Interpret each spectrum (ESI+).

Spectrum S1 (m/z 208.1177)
strong (>30%): 162.112 [C7H16NO3+] 190.107 [C8H16NO4+] 208.118 [C8H18NO5+ precursor]
medium (5-30%): 60.045 [C2H6NO+] 70.065 [C4H8N+] 90.055 [C3H8NO2+] 100.076 [C5H10NO+] 101.060 [C5H9O2+] 112.076 [C6H10NO+] 113.059 [C6H9O2+] 116.071 [C5H10NO2+] 130.086 [C6H12NO2+] 154.086 [C8H12NO2+] 172.097 [C8H14NO3+]
weak (<5%): 72.044 148.097 162.057 166.108
Assignment: Ion C8H18NO5+, likely [M+H]+ of C8H17NO5; structure open. Estimated probability 0.95. Observed at 2.4 min.

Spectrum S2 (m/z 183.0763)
strong (>30%): 165.066 [C8H9N2O2+] 183.076 [C8H11N2O3+ precursor]
medium (5-30%): 105.034 [C7H5O+]
weak (<5%): 95.049 111.044 123.044 125.071 129.891 137.023 137.060 137.070 [C7H9N2O+] 138.066 139.050 [C6H7N2O2+] 153.055 166.085 177.957
Assignment: The ion is C8H11N2O3+. Estimated probability 1.00. Observed at 2.1 min.

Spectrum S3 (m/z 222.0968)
strong (>30%): 84.044 [C4H6NO+] 112.076 [C6H10NO+] 126.055 [C6H8NO2+] 130.050 [C5H8NO3+] 138.055 [C7H8NO2+] 144.066 [C6H10NO3+] 158.081 [C7H12NO3+] 168.066 [C8H10NO3+] 186.076 [C8H12NO4+] 204.087 [C8H14NO5+]
medium (5-30%): 98.060 [C5H8NO+] 140.071 [C7H10NO2+] 149.027 176.073 177.128 204.070 204.123 222.097 [C8H16NO6+ precursor]
Assignment: Ion C8H16NO6+, likely [M+H]+ of C8H15NO6; structure open. Estimated probability 0.97. Observed at 2.0 min.

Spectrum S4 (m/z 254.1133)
strong (>30%): 146.071 [C8H8N3+] 236.103 [C11H14N3O3+] 254.115 [C11H16N3O4+ precursor]
medium (5-30%): 200.082 [C11H10N3O+] 218.093 [C11H12N3O2+]
weak (<5%): 124.039 158.071 176.082 188.082 [C10H10N3O+]
Assignment: Ion C11H16N3O4+, likely [M+H]+ of C11H15N3O4; structure open. Estimated probability 0.90. Observed at 2.4 min.
Candidates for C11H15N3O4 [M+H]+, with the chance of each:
  6-(pyridin-2-yldiazenyl)hex-5-ene-1,2,3,4-tetrol, OCC(O)C(O)C(O)C=CN=Nc1ccccn1, p=0.16
  OCC(O)C(O)C(O)c1cnc(-c2ccc[nH]2)[nH]1 (in silico), p=0.03
  not listed, p=0.81

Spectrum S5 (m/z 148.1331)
strong (>30%): 148.133 [C7H18NO2+ precursor]
medium (5-30%): 55.055 [C4H7+] 58.065 [C3H8N+] 73.065 [C4H9O+] 76.076 [C3H10NO+]
weak (<5%): 60.045 72.044 84.044 84.081 [C5H10N+] 88.039 102.037 102.055 102.092 106.050 112.076 130.029 130.087 130.123 [C7H16NO+]
Assignment: Ion C7H18NO2+, likely [M+H]+ of C7H17NO2; structure open. Estimated probability 0.99. Observed at 2.4 min.
Candidates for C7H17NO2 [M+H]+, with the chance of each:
  4-(3-hydroxypropylamino)butan-1-ol, OCCCCNCCCO, p=0.32
  3-(3-hydroxypropylamino)butan-1-ol, CC(CCO)NCCCO, p=0.03
  not listed, p=0.65

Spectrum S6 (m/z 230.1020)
strong (>30%): 104.071 [C4H10NO2+] 212.092 [C10H14NO4+] 230.102 [C10H16NO5+ precursor]
medium (5-30%): 70.065 [C4H8N+] 86.060 [C4H8NO+] 116.071 [C5H10NO2+] 127.039 [C6H7O3+] 128.070 [C6H10NO2+] 184.097 [C9H14NO3+] 202.107 [C9H16NO4+]
weak (<5%): 81.034 [C5H5O+] 112.076 [C6H10NO+] 142.086 166.086 [C9H12NO2+] 182.081 194.082 [C10H12NO3+] 212.071 212.126
Assignment: The ion is C10H16NO5+. Estimated probability 0.99. Observed at 2.5 min.

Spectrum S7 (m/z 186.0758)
strong (>30%): 126.055 [C6H8NO2+] 138.055 [C7H8NO2+] 168.065 [C8H10NO3+] 186.076 [C8H12NO4+ precursor]
medium (5-30%): 84.044 [C4H6NO+] 96.044 [C5H6NO+] 98.060 [C5H8NO+] 112.039 [C5H6NO2+] 122.060 [C7H8NO+] 140.070 [C7H10NO2+] 144.066 [C6H10NO3+] 168.085 168.102 169.097
weak (<5%): 124.039 [C6H6NO2+] 127.039 [C6H7O3+] 128.071 156.085
Assignment: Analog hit: N-acetylglucosamine | CC(=O)NC1C(O)OC(CO)C(O)C1O | [M+H-H2O]+ | delta -18.0106 | -H2O. Ion formula C8H12NO4+. The formula is firmer than the structure. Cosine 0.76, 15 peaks. Observed at 2.3 min.

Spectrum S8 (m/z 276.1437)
strong (>30%): 258.133 [C12H20NO5+] 276.144 [C12H22NO6+ precursor]
weak (<5%): 58.900 70.065 [C4H8N+] 81.033 120.081 124.076 130.086 132.077 150.056 192.102 210.112 [C11H16NO3+] 212.128 222.112 [C12H16NO3+] 228.123 240.123 [C12H18NO4+] 258.094 258.106
Assignment: Best ion formula, uncertain: C12H22NO6+. Estimated probability 0.90. Observed at 2.3 min.

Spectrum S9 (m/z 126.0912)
strong (>30%): 84.044 [C4H6NO+] 126.091 [C7H12NO+ precursor]
medium (5-30%): 70.065 [C4H8N+] 80.049 [C5H6N+] 83.073 84.960 98.060 [C5H8NO+] 107.950 108.044
weak (<5%): 56.050 [C3H6N+] 69.057 81.033 [C5H5O+] 82.065 83.049 84.081 89.940 96.044 109.040
Assignment: The ion is C7H12NO+. Estimated probability 0.92. Observed at 2.1 min.

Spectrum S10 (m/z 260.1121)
strong (>30%): 242.102 [C11H16NO5+] 260.113 [C11H18NO6+ precursor]
medium (5-30%): 116.071 [C5H10NO2+] 128.071 [C6H10NO2+] 214.108 [C10H16NO4+] 232.118 [C10H18NO5+] 243.134
weak (<5%): 70.065 [C4H8N+] 81.034 97.028 129.102 172.060 196.061 196.096 224.092 232.138 242.064 242.141
Assignment: The ion is C11H18NO6+. Likely class: Carboxylic acids and derivatives. Estimated probability 1.00. Observed at 2.5 min.

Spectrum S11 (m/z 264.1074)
strong (>30%): 144.066 [C6H10NO3+] 186.076 [C8H12NO4+] 246.097 [C10H16NO6+] 264.108 [C10H18NO7+ precursor]
medium (5-30%): 97.028 [C5H5O2+] 98.060 [C5H8NO+] 102.055 [C4H8NO2+] 120.065 [C4H10NO3+] 127.039 [C6H7O3+] 156.066 [C7H10NO3+] 170.081 [C8H12NO3+] 198.076 [C9H12NO4+] 200.092 [C9H14NO4+] 202.071 [C8H12NO5+] 216.087 [C9H14NO5+] 218.102 [C9H16NO5+] 228.087 [C10H14NO5+] 246.133
Assignment: The ion is C10H18NO7+. Estimated probability 0.98. Observed at 2.5 min.

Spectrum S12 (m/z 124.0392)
strong (>30%): 124.039 [C6H6NO2+ precursor]
medium (5-30%): 68.050 [C4H6N+] 96.044 [C5H6NO+]
weak (<5%): 53.039 [C4H5+] 61.916 64.927 80.050 [C5H6N+] 96.081 105.935 112.039
Assignment: The ion is C6H6NO2+. Estimated probability 1.00. Observed at 2.1 min.
Candidates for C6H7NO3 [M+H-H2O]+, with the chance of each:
  3-hydroxy-5-(hydroxymethyl)-1H-pyridin-2-one, O=c1[nH]cc(CO)cc1O, p=0.07
  2-hydroxy-1-methylpyrrole-3-carboxylic acid, Cn1ccc(C(=O)O)c1O, p=0.05
  1-(hydroxymethyl)pyrrole-2-carboxylic acid, O=C(O)c1cccn1CO, p=0.03
  not listed, p=0.85

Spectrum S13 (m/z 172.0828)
strong (>30%): 60.056 172.083 [C5H10N5O2+ precursor]
medium (5-30%): 113.035 [C4H5N2O2+] 129.077 [C4H9N4O+] 154.086
weak (<5%): 75.055 115.061 124.076 126.091 128.071 136.076
Assignment: Ion C5H10N5O2+, likely [M+H]+ of C5H9N5O2; structure open. Estimated probability 0.92. Observed at 2.0 min.

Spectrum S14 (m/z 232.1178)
strong (>30%): 232.117 [C10H18NO5+ precursor]
medium (5-30%): 174.128 186.112 [C9H16NO3+] 188.092 [C8H14NO4+] 196.097 [C10H14NO3+] 214.107 [C10H16NO4+]
weak (<5%): 70.065 [C4H8N+] 81.033 [C5H5O+] 98.060 [C5H8NO+] 101.059 [C5H9O2+] 114.055 [C5H8NO2+] 116.070 [C5H10NO2+] 126.055 [C6H8NO2+] 142.086 [C7H12NO2+] 161.092 166.086 [C9H12NO2+] 168.101 [C9H14NO2+] 172.096 [C8H14NO3+]
Assignment: The ion is C10H18NO5+. Estimated probability 0.99. Observed at 2.3 min.

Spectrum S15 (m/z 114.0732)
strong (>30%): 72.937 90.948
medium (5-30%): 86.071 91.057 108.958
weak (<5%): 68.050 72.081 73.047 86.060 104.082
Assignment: No annotation. Observed at 2.1 min.

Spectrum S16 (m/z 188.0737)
strong (>30%): 142.086 [C7H12NO2+] 170.063 [C8H12NOS+]
medium (5-30%): 128.070 [C6H10NO2+] 140.053 [C7H10NS+] 188.074 [C8H14NO2S+ precursor]
weak (<5%): 70.065
Assignment: The ion is C8H14NO2S+. Likely class: Azoles. Estimated probability 1.00. Observed at 2.4 min.

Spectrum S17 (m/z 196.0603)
strong (>30%): 196.060 [C9H10NO4+ precursor]
medium (5-30%): 168.065 [C8H10NO3+] 178.052
weak (<5%): 73.029 [C3H5O2+] 80.050 [C5H6N+] 92.081 94.991 97.089 102.055 103.104 124.039 [C6H6NO2+] 130.982 150.038 150.056 [C8H8NO2+] 157.040 171.013
Assignment: The ion is C9H10NO4+. Estimated probability 1.00. Observed at 2.0 min.
Candidates, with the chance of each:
  O=C(O)CC[n+]1cccc(C(=O)O)c1 as [M]+ (in silico), p=0.12
  CC(C(=O)O)[n+]1cccc(C(=O)O)c1 as [M]+ (in silico), p=0.04
  4-Hydroxyhippuric acid, O=C(O)CNC(=O)c1ccc(O)cc1 as [M+H]+, p=0.03
  not listed, p=0.81

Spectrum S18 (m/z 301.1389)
strong (>30%): 152.071 [C8H10NO2+] 265.118 [C13H17N2O4+] 283.129 [C13H19N2O5+] 301.140 [C13H21N2O6+ precursor]
medium (5-30%): 132.065 [C5H10NO3+] 150.076 [C5H12NO4+] 169.096 [C8H13N2O2+] 283.093
weak (<5%): 81.070 134.060 [C8H8NO+] 151.087 163.087 193.095 205.097 247.108 284.339
Assignment: Best ion formula, uncertain: C13H21N2O6+. Estimated probability 0.80. Observed at 2.3 min.

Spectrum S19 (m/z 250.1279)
strong (>30%): 70.065 [C4H8N+] 232.118 [C10H18NO5+] 250.128 [C10H20NO6+ precursor]
medium (5-30%): 74.060 [C3H8NO+] 75.064 98.060 [C5H8NO+] 102.055 [C4H8NO2+] 104.107 [C5H14NO+] 130.050 [C5H8NO3+] 148.060 [C5H10NO4+] 149.064 184.097 [C9H14NO3+] 196.097 [C10H14NO3+] 196.180 204.087 [C8H14NO5+] 214.071 214.107 [C10H16NO4+] 232.080
Assignment: Ion C10H20NO6+, likely [M+H]+ of C10H19NO6; structure open. Estimated probability 0.75. Observed at 2.1 min.

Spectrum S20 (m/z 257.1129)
strong (>30%): 257.113 [C11H17N2O5+ precursor]
medium (5-30%): 141.066 [C6H9N2O2+]
weak (<5%): 57.070 [C4H9+] 69.034 [C4H5O+] 71.085 [C5H11+] 85.101 [C6H13+] 89.060 [C4H9O2+] 95.061 [C5H7N2+] 103.075 [C5H11O2+] 128.070 [C6H10NO2+] 130.982 167.118 [C9H15N2O+] 169.061 [C7H9N2O3+] 211.107 [C10H15N2O3+] 229.118 [C10H17N2O4+] 239.077 239.103 [C11H15N2O4+]
Assignment: Ion C11H17N2O5+, likely [M+H]+ of C11H16N2O5; structure open. Estimated probability 0.72. Observed at 2.0 min.

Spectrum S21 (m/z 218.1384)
strong (>30%): 218.139 [C10H20NO4+ precursor]
medium (5-30%): 172.097 [C8H14NO3+] 200.091 200.110 200.128 [C10H18NO3+]
weak (<5%): 57.034 [C3H5O+] 84.081 [C5H10N+] 102.055 [C4H8NO2+] 110.079 114.055 [C5H8NO2+] 128.107 [C7H14NO+] 140.071 [C7H10NO2+] 144.066 [C6H10NO3+] 145.073 154.086 [C8H12NO2+] 158.081 [C7H12NO3+] 163.940 182.100
Assignment: The ion is C10H20NO4+. Estimated probability 1.00. Observed at 2.5 min.

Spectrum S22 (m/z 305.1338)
strong (>30%): 305.134 [C12H21N2O7+ precursor]
medium (5-30%): 173.092 [C7H13N2O3+] 186.076 [C8H12NO4+] 215.103 [C9H15N2O4+] 269.113 [C12H17N2O5+] 287.124 [C12H19N2O6+]
weak (<5%): 92.082 143.081 [C6H11N2O2+] 144.066 [C6H10NO3+] 179.082 [C9H11N2O2+] 197.092 [C9H13N2O3+] 227.102 [C10H15N2O4+] 239.102 [C11H15N2O4+] 241.118 [C11H17N2O4+] 245.112 259.129 [C11H19N2O5+] 287.096 287.157
Assignment: Ion C12H21N2O7+, likely [M+H]+ of C12H20N2O7; structure open. Estimated probability 0.83. Observed at 2.0 min.
Candidates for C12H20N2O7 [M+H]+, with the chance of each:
  Deoxymugineic acid (DMA), O=C(O)C(O)CCNC(CCN1CCC1C(=O)O)C(=O)O, p=0.12
  not listed, p=0.88

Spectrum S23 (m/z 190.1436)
strong (>30%): 190.144 [C9H20NO3+ precursor]
medium (5-30%): 60.045 [C2H6NO+] 60.081 [C3H10N+] 112.075 [C6H10NO+] 114.091 [C6H12NO+] 126.091 [C7H12NO+] 130.086 [C6H12NO2+] 131.034 132.066 [C5H10NO3+] 144.102 [C7H14NO2+] 144.138 [C8H18NO+] 154.050 172.060 172.097
weak (<5%): 85.084 102.055 [C4H8NO2+] 130.106 144.066
Assignment: The ion is C9H20NO3+. Estimated probability 0.98. Observed at 2.3 min.

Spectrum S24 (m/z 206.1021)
strong (>30%): 160.097 [C7H14NO3+] 206.103 [C8H16NO5+ precursor]
medium (5-30%): 74.060 [C3H8NO+] 86.060 [C4H8NO+] 87.044 [C4H7O2+] 102.055 [C4H8NO2+] 116.053 120.066 [C4H10NO3+] 124.076 [C7H10NO+] 128.071 [C6H10NO2+] 142.086 [C7H12NO2+] 146.081 [C6H12NO3+] 170.081 [C8H12NO3+] 188.092 [C8H14NO4+]
weak (<5%): 90.055 [C3H8NO2+] 97.028 [C5H5O2+] 130.086 [C6H12NO2+] 188.055
Assignment: The ion is C8H16NO5+. Likely class: Carboxylic acids and derivatives. Estimated probability 1.00. Observed at 2.0 min.

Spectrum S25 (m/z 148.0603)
strong (>30%): 84.044 [C4H6NO+] 102.055 [C4H8NO2+] 130.050 [C5H8NO3+]
medium (5-30%): 58.065 [C3H8N+] 60.045 [C2H6NO+] 70.065 [C4H8N+] 72.044 [C3H6NO+] 73.065 [C4H9O+] 74.023 [C2H4NO2+] 76.076 [C3H10NO+] 84.081 88.039 [C3H6NO2+] 102.091 106.050 [C3H8NO3+] 130.029 130.086 130.097 148.060 [C5H10NO4+ precursor]
Assignment: The ion is C5H10NO4+. Likely class: Carboxylic acids and derivatives. Possibly formed in the source. Estimated probability 1.00. Observed at 2.5 min.

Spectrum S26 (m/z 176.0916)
strong (>30%): 87.044 [C4H7O2+ from *CCCC(=O)O] 112.076 [C6H10NO+] 130.086 [C6H12NO2+] 176.092 [C7H14NO4+ precursor]
medium (5-30%): 90.055 [C3H8NO2+] 116.071 140.071 [C7H10NO2+] 158.081 [C7H12NO3+] 159.076
weak (<5%): 70.065 98.060 113.071 113.079 117.055 159.086
Assignment: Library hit: C(CNC(C)C(=O)O)CC(=O)O; C7H13NO4; [M+H]+. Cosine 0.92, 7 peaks. Observed at 2.3 min.

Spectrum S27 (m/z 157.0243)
strong (>30%): 157.024 [C5H5N2O4+ precursor]
medium (5-30%): 68.013 [C3H2NO+] 86.024 [C3H4NO2+] 111.019 [C4H3N2O2+]
weak (<5%): 61.040 68.997 83.049 83.060 86.060 95.060 109.076 111.044 116.966 129.085 139.039 139.050 139.087
Assignment: Ion C5H5N2O4+, likely [M+H]+ of C5H4N2O4; structure open. Likely class: Diazines. Estimated probability 0.99. Observed at 2.5 min.
Candidates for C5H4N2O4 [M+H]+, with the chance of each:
  Orotic acid, O=C(O)c1cc(O)nc(O)n1, p=0.36
  5-hydroxy-6-oxo-1H-pyrimidine-2-carboxylic acid, O=C(O)c1ncc(O)c(=O)[nH]1, p=0.07
  4,6-dioxo-1H-pyrimidine-2-carboxylic acid, O=C1CC(=O)NC(C(=O)O)=N1 (in silico), p=0.03
  not listed, p=0.54

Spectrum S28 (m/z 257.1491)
strong (>30%): 257.149 [C12H21N2O4+ precursor]
medium (5-30%): 141.066 [C6H9N2O2+] 167.118 [C9H15N2O+]
weak (<5%): 57.070 [C4H9+] 59.049 [C3H7O+] 69.070 [C5H9+] 71.086 [C5H11+] 85.101 [C6H13+] 89.060 [C4H9O2+] 103.075 [C5H11O2+] 109.076 [C6H9N2+] 122.060 [C7H8NO+] 124.076 [C7H10NO+] 163.087 [C9H11N2O+] 199.108 [C9H15N2O3+] 211.107 [C10H15N2O3+] 239.102 246.964
Assignment: Ion C12H21N2O4+, likely [M+H]+ of C12H20N2O4; structure open. Estimated probability 0.80. Observed at 2.5 min.

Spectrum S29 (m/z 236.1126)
strong (>30%): 218.102 [C9H16NO5+] 236.113 [C9H18NO6+ precursor]
medium (5-30%): 86.060 [C4H8NO+] 87.044 98.060 [C5H8NO+] 182.081 [C9H12NO3+] 190.107 200.092 [C9H14NO4+] 218.138
weak (<5%): 97.029 [C5H5O2+] 104.071 [C4H10NO2+] 132.065 [C5H10NO3+] 164.070 [C9H10NO2+] 172.097 [C8H14NO3+]
Assignment: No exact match. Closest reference: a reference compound, O=CC(NCC(O)CO)C(O)C(O)C(O)CO ([M+H]+ 254.1234), shifted by -18.0106 (-H2O). That gives C9H18NO6+. The link is tentative. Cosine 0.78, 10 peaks. Observed at 2.0 min.

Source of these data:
Organism: Homo sapiens
Sample: method: LC-MS/MS positive, data-dependent MS2 setting IE1; material: stool; treatment: vegan diet; extract: lyophilized
Title: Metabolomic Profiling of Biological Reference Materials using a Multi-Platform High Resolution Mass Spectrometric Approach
Keywords: Metabolomics, Biofluid
